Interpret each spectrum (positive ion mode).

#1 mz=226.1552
abundant (50-100%): [209.129 [C11H17N2O2+]]
low abundance (0-15%): [129.102 208.028 208.097 209.018 210.132]
Assignment: Likely formula C11H19N3O2 ([M+H]+, ion C11H20N3O2+). Likely class: Carboxylic acids and derivatives. Energy setting: 35.
Ranked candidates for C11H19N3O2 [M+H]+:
  NCCCCC1NC(=O)C2CCCN2C1=O 0.40
  none of these 0.60

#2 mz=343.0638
abundant (50-100%): [167.032 [C6H8NaO4+]]
low abundance (0-15%): [152.032 156.077 166.086 168.035 170.042 199.021 [C6H8NaO6+] 211.144 215.016 [C6H8NaO7+] 232.064]
Assignment: Likely formula C12H16O10 ([M+Na]+, ion C12H16NaO10+). Energy setting: 35.

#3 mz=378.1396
abundant (50-100%): [167.070 [C9H11O3+]]
low abundance (0-15%): [121.065 135.044 [C8H7O2+] 136.048 149.060 [C9H9O2+] 168.074 184.060 203.053 217.118 244.012 288.001 307.081 315.996 319.034 359.988 360.024 361.007 361.047]
Assignment: Likely formula C15H20O10 ([M+NH4]+, ion C15H24NO10+). Likely class: Organooxygen compounds. Energy setting: 35.
Ranked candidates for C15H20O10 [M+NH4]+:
  3-Methoxy-4-hydroxyphenylglycol glucuronide, COc1cc(C(O)CO)ccc1OC1OC(C(=O)O)C(O)C(O)C1O 0.13
  none of these 0.87

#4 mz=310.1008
abundant (50-100%): [195.074 [C7H12N2NaO3+]]
less abundant (15-50%): [213.048 [C6H10N2NaO5+] 265.079 [C10H14N2NaO5+] 293.074 [C11H14N2NaO6+]]
low abundance (0-15%): [195.113 196.077 213.123 [C10H17N2O3+] 237.085 [C9H14N2NaO4+] 248.981 266.111 292.089 292.971 294.078]
Assignment: Likely formula C11H17N3O6 ([M+Na]+, ion C11H17N3NaO6+). Energy setting: 35.

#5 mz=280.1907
abundant (50-100%): [217.122 [C14H17O2+] 262.180 [C16H24NO2+]]
less abundant (15-50%): [146.027 263.103]
low abundance (0-15%): [120.081 [C8H10N+] 133.061 149.023 [C8H5O3+] 218.126 234.043 234.134 243.211 261.221 262.038 262.074 262.107 262.129 262.144 263.064 263.139 263.184 263.237 264.105]
Assignment: Ion formula C16H26NO3+; adduct and structure open. Energy setting: 35.
